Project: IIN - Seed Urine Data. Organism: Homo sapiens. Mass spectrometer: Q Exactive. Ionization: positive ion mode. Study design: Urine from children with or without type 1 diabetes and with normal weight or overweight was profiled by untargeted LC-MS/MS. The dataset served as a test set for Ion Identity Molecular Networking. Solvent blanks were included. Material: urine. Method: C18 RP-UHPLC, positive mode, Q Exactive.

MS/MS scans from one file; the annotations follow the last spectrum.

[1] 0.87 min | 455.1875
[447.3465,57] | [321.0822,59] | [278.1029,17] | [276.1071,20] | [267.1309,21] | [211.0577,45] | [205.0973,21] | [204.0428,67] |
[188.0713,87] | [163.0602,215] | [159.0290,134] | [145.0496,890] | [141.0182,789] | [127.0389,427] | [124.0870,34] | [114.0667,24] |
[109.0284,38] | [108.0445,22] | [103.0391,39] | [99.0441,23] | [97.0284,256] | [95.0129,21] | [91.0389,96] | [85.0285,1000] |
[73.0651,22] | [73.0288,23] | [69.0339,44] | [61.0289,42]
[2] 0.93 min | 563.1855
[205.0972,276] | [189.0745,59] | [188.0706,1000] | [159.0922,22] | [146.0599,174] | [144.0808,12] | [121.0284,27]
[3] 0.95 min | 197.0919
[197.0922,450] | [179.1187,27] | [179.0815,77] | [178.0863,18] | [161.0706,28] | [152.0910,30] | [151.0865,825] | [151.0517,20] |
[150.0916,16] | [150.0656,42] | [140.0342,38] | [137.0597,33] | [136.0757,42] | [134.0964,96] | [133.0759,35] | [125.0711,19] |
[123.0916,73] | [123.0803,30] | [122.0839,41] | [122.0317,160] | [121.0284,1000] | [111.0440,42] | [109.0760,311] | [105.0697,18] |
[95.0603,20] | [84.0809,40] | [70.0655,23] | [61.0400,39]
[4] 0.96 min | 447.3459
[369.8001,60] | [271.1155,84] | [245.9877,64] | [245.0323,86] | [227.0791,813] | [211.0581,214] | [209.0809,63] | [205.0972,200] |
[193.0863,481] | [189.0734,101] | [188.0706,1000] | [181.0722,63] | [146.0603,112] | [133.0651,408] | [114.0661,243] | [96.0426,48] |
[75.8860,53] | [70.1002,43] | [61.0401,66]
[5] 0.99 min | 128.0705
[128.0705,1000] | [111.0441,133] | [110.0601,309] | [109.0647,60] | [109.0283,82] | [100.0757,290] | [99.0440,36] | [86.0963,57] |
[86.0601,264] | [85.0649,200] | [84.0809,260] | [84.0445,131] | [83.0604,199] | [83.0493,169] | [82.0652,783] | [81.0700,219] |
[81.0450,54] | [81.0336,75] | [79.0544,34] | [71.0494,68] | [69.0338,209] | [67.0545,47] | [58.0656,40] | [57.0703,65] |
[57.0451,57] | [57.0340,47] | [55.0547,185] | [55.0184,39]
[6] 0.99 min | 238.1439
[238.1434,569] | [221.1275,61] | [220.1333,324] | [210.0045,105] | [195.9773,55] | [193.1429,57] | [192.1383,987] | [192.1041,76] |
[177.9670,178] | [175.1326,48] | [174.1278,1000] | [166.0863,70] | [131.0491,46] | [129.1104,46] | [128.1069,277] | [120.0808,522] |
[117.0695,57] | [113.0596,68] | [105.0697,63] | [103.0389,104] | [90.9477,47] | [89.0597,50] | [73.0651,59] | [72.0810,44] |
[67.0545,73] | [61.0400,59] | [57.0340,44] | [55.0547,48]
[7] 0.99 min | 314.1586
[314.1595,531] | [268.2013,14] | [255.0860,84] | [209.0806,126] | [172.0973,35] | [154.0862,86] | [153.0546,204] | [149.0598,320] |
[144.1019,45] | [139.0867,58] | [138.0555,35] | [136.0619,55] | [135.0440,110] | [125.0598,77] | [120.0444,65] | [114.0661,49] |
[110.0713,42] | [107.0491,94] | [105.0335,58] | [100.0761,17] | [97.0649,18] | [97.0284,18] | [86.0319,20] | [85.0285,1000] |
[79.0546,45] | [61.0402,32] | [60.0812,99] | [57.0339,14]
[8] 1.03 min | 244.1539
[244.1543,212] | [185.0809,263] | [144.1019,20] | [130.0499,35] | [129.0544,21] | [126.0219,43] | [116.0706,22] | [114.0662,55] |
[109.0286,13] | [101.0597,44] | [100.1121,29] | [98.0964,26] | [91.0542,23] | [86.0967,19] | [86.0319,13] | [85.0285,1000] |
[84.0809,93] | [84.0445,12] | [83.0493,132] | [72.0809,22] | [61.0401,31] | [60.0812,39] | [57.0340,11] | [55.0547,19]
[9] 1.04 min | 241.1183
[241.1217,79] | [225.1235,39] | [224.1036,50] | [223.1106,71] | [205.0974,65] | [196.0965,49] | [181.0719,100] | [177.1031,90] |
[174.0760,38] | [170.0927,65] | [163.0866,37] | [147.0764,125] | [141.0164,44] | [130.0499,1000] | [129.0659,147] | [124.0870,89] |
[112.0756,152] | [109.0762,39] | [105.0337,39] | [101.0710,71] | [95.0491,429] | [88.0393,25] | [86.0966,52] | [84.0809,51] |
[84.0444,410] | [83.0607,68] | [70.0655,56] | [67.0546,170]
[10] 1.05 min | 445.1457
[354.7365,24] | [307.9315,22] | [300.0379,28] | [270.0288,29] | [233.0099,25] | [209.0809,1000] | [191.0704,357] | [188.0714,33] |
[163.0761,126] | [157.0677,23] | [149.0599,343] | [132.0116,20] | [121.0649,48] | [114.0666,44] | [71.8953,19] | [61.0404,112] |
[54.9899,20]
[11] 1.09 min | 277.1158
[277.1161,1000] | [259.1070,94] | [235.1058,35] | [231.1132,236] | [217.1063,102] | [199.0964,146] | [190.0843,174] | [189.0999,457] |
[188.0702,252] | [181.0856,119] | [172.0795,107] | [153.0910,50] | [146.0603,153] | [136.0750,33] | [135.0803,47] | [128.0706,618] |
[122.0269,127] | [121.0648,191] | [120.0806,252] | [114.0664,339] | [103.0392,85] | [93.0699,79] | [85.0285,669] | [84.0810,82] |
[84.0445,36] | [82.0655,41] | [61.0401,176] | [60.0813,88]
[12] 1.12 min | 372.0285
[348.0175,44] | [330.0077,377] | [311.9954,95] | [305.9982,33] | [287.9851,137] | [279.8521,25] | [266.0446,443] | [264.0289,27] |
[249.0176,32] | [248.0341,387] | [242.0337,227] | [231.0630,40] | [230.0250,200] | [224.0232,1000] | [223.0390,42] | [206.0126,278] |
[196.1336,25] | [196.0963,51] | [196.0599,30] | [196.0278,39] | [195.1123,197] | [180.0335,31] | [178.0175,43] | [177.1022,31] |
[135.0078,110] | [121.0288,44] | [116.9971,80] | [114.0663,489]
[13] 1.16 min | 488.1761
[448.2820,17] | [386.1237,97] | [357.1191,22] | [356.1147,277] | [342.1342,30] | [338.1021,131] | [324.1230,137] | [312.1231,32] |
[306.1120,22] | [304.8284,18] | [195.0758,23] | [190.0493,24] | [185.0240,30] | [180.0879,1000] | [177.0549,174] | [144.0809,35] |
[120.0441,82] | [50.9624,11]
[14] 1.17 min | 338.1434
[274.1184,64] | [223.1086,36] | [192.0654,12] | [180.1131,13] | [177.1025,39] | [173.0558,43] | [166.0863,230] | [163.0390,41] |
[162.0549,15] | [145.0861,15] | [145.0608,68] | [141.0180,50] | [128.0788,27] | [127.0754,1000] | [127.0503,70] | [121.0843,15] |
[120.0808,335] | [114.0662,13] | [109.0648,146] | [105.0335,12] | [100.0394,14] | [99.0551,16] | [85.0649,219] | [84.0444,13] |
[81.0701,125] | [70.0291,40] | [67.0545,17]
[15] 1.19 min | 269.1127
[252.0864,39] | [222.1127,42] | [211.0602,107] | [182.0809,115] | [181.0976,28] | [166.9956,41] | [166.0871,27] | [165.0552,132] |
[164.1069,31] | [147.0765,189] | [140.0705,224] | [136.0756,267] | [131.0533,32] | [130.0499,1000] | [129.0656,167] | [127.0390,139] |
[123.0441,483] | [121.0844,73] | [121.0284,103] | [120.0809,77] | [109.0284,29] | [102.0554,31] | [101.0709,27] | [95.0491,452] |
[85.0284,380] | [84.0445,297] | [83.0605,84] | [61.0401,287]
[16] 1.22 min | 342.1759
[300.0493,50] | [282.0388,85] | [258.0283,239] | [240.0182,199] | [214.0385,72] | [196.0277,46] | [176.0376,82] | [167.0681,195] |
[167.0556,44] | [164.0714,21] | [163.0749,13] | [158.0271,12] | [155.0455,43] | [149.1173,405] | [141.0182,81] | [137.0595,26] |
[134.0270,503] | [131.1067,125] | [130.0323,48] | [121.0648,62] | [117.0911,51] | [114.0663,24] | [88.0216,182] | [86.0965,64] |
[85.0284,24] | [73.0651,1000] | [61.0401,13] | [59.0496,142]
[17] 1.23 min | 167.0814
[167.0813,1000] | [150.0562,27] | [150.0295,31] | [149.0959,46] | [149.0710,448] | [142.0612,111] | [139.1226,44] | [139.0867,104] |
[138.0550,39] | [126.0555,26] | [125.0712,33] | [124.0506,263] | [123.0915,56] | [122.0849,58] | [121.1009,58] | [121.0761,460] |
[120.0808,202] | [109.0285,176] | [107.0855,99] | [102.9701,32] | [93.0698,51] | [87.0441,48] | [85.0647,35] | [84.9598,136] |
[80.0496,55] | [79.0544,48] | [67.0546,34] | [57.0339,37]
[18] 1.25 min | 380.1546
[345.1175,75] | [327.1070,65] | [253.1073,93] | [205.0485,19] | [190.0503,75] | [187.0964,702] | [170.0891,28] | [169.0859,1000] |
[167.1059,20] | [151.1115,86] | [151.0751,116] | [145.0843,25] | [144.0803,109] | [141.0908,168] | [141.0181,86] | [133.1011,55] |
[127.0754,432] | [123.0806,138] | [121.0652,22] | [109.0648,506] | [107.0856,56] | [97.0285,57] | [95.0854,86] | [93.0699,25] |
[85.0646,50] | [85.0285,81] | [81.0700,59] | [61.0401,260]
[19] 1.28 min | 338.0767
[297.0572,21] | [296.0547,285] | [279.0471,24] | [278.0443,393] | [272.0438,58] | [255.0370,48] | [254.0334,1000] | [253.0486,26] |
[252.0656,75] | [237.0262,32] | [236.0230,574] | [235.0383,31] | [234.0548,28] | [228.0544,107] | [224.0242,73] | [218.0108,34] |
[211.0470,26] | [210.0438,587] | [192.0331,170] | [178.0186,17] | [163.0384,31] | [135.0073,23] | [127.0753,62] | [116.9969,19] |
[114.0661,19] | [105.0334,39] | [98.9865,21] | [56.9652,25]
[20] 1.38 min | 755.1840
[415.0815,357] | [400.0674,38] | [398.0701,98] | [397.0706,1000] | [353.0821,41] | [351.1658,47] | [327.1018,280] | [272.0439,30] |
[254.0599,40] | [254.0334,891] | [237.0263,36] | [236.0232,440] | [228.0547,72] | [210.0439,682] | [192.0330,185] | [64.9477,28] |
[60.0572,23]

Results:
1 (455.1875): Ion C17H31N2O12+, likely [M+NH4]+ of C17H27NO12; structure open.
Peak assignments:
- 321.0822 C12H17O10+
- 188.0713 C11H10NO2+
- 163.0602 C6H11O5+
- 159.0290 C6H7O5+
- 145.0496 C6H9O4+
- 141.0182 C6H5O4+
- 127.0389 C6H7O3+
- 97.0284 C5H5O2+
- 91.0389 C3H7O3+
- 85.0285 C4H5O2+
- 69.0339 C4H5O+
- 61.0289 C2H5O2+
2 (563.1855): No annotation.
3 (197.0919): Ion formula C9H13N2O3+; adduct and structure open.
Peak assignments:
- 197.0922 C9H13N2O3+ (precursor)
- 179.0815 C9H11N2O2+ (loss of H2O)
- 151.0865 C8H11N2O+ (loss of CH2O2)
- 136.0757 C8H10NO+ (loss of CH3NO2)
- 123.0916 C7H11N2+ (loss of C2H2O3)
- 121.0284 C7H5O2+ (loss of C2H8N2O)
- 111.0440 C6H7O2+ (loss of C3H6N2O)
- 109.0760 C6H9N2+ (loss of C3H4O3)
4 (447.3459): No confident match or formula.
5 (128.0705): Ion formula C6H10NO2+; adduct and structure open. Estimated probability 1.00.
Peak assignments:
- 128.0705 C6H10NO2+ (precursor)
- 111.0441 C6H7O2+ (loss of NH3)
- 110.0601 C6H8NO+ (loss of H2O)
- 100.0757 C5H10NO+ (loss of CO)
- 99.0440 C5H7O2+ (loss of CH3N)
- 86.0601 C4H8NO+ (loss of C2H2O)
- 85.0649 C5H9O+ (loss of HNCO)
- 84.0809 C5H10N+ (loss of CO2)
- 84.0445 C4H6NO+ (loss of C2H4O)
- 83.0493 C5H7O+ (loss of CH3NO)
- 82.0652 C5H8N+ (loss of CH2O2)
- 81.0336 C5H5O+ (loss of CH5NO)
- 71.0494 C4H7O+ (loss of C2H3NO)
- 69.0338 C4H5O+ (loss of C2H5NO)
- 67.0545 C5H7+ (loss of CH3NO2)
- 58.0656 C3H8N+ (loss of C3H2O2)
- 57.0703 C4H9+ (loss of C2HNO2)
- 57.0340 C3H5O+ (loss of C3H5NO)
- 55.0547 C4H7+ (loss of C2H3NO2)
- 55.0184 C3H3O+ (loss of C3H7NO)
6 (238.1439): Ion C13H20NO3+, likely [M+H]+ of C13H19NO3; structure open. Class: Carboxylic acids and derivatives.
Peak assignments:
- 238.1434 C13H20NO3+ (precursor)
- 220.1333 C13H18NO2+ (loss of H2O)
- 192.1383 C12H18NO+ (loss of CH2O2)
- 174.1278 C12H16N+ (loss of CH2O2 + H2O)
- 166.0863 C9H12NO2+ (loss of C4H8O)
- 128.1069 C7H14NO+
- 120.0808 C8H10N+
- 117.0695 C9H9+
- 113.0596 C6H9O2+
- 105.0697 C8H9+
- 103.0389 C4H7O3+
- 73.0651 C4H9O+
- 72.0810 C4H10N+
- 67.0545 C5H7+
- 57.0340 C3H5O+
- 55.0547 C4H7+
Possible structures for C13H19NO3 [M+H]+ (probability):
- CC(O)C(C)NC(Cc1ccccc1)C(=O)O (in silico), p=0.10
- not listed, p=0.90
7 (314.1586): Ion formula C15H24NO6+; adduct and structure open.
Peak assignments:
- 314.1595 C15H24NO6+ (precursor)
- 255.0860 C12H15O6+ (loss of C3H9N)
- 209.0806 C11H13O4+
- 154.0862 C8H12NO2+
- 153.0546 C8H9O3+
- 149.0598 C9H9O2+
- 144.1019 C7H14NO2+
- 135.0440 C8H7O2+
- 125.0598 C7H9O2+
- 120.0444 C7H6NO+
- 107.0491 C7H7O+
- 105.0335 C7H5O+
- 85.0285 C4H5O2+
- 79.0546 C6H7+
- 60.0812 C3H10N+
8 (244.1539): Ion formula C12H22NO4+; adduct and structure open.
Peak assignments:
- 244.1543 C12H22NO4+ (precursor)
- 185.0809 C9H13O4+ (loss of C3H9N)
- 101.0597 C5H9O2+
- 85.0285 C4H5O2+
- 84.0809 C5H10N+
- 83.0493 C5H7O+
9 (241.1183): Level 3: C11H16N2O4 | [M+H]+ | C(=CC)C=CC(=O)NC(CCC(N)=O)C(=O)O or isomer.
Peak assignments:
- 196.0965 C10H14NO3+ (loss of CH3NO)
- 177.1031 C10H13N2O+ (loss of CH2O2 + H2O)
- 147.0764 C5H11N2O3+ (loss of C6H6O)
- 130.0499 C5H8NO3+
- 129.0659 C5H9N2O2+
- 112.0756 C6H10NO+
- 101.0710 C4H9N2O+
- 95.0491 C6H7O+
- 84.0444 C4H6NO+
- 83.0607 C4H7N2+
- 70.0655 C4H8N+
- 67.0546 C5H7+
10 (445.1457): Unassigned.
11 (277.1158): Ion formula C12H18N2NaO4+; adduct and structure open. This ion alone may not settle the call. Estimated probability 0.95.
Peak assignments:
- 277.1161 C12H18N2NaO4+ (precursor)
- 235.1058 C10H16N2NaO3+ (loss of C2H2O)
- 199.0964 C10H15O4+ (loss of C2H3N2Na)
- 190.0843 C9H13NNaO2+ (loss of C3H5NO2)
- 189.0999 C9H14N2NaO+ (loss of C3H4O3)
- 188.0702 C11H10NO2+ (loss of CH8NNaO2)
- 181.0856 C10H13O3+ (loss of C2H5N2NaO)
- 153.0910 C9H13O2+
- 146.0603 C9H8NO+
- 136.0750 C8H10NO+
- 135.0803 C9H11O+
- 128.0706 C6H10NO2+
- 121.0648 C8H9O+
- 120.0806 C8H10N+
- 103.0392 C4H7O3+
- 93.0699 C7H9+
- 85.0285 C4H5O2+
- 84.0810 C5H10N+
- 84.0445 C4H6NO+
- 82.0655 C5H8N+
- 60.0813 C3H10N+
12 (372.0285): Unassigned.
13 (488.1761): No confident match or formula.
14 (338.1434): Ion formula C13H24NO9+; adduct and structure open.
Peak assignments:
- 166.0863 C9H12NO2+
- 163.0390 C9H7O3+
- 141.0180 C6H5O4+
- 127.0754 C7H11O2+
- 109.0648 C7H9O+
- 85.0649 C5H9O+
- 81.0701 C6H9+
15 (269.1127): Ion C12H17N2O5+, likely [M+H]+ of C12H16N2O5; structure open.
Peak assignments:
- 211.0602 C10H11O5+ (loss of C2H6N2)
- 182.0809 C9H12NO3+ (loss of C3H5NO2)
- 165.0552 C9H9O3+
- 147.0765 C5H11N2O3+
- 140.0705 C7H10NO2+
- 136.0756 C8H10NO+
- 130.0499 C5H8NO3+
- 129.0656 C5H9N2O2+
- 127.0390 C6H7O3+
- 123.0441 C7H7O2+
- 121.0284 C7H5O2+
- 120.0809 C8H10N+
- 95.0491 C6H7O+
- 85.0284 C4H5O2+
- 84.0445 C4H6NO+
- 83.0605 C4H7N2+
16 (342.1759): Ion C13H28NO9+, likely [M+NH4]+ of C13H24O9; structure open. Estimated probability 0.97.
Peak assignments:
- 167.0556 C5H11O6+
- 149.1173 C7H17O3+
- 141.0182 C6H5O4+
- 131.1067 C7H15O2+
- 121.0648 C8H9O+
- 117.0911 C6H13O2+
- 73.0651 C4H9O+
- 59.0496 C3H7O+
17 (167.0814): Ion C8H11N2O2+, likely [M+H]+ of C8H10N2O2; structure open.
Peak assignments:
- 167.0813 C8H11N2O2+ (precursor)
- 149.0710 C8H9N2O+ (loss of H2O)
- 139.0867 C7H11N2O+ (loss of CO)
- 138.0550 C7H8NO2+ (loss of CH3N)
- 125.0712 C6H9N2O+ (loss of C2H2O)
- 123.0915 C7H11N2+ (loss of CO2)
- 121.0761 C7H9N2+ (loss of CH2O2)
- 109.0285 C6H5O2+ (loss of C2H6N2)
- 93.0698 C7H9+ (loss of CH2N2O2)
- 87.0441 C4H7O2+ (loss of C4H4N2)
- 85.0647 C5H9O+ (loss of C3H2N2O)
- 80.0496 C5H6N+ (loss of C3H5NO2)
- 79.0544 C6H7+ (loss of C2H4N2O2)
- 67.0546 C5H7+
- 57.0339 C3H5O+
18 (380.1546): Ion C15H26NO10+, likely [M+NH4]+ of C15H22O10; structure open. Estimated probability 0.87.
Peak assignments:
- 345.1175 C15H21O9+ (loss of H2O + NH3)
- 327.1070 C15H19O8+ (loss of 2 H2O + NH3)
- 253.1073 C13H17O5+
- 190.0503 C10H8NO3+
- 187.0964 C9H15O4+
- 169.0859 C9H13O3+
- 151.1115 C10H15O+
- 151.0751 C9H11O2+
- 141.0908 C8H13O2+
- 141.0181 C6H5O4+
- 133.1011 C10H13+
- 127.0754 C7H11O2+
- 123.0806 C8H11O+
- 109.0648 C7H9O+
- 107.0856 C8H11+
- 97.0285 C5H5O2+
- 95.0854 C7H11+
- 85.0646 C5H9O+
- 85.0285 C4H5O2+
- 81.0700 C6H9+
19 (338.0767): Unknown.
20 (755.1840): Unknown.
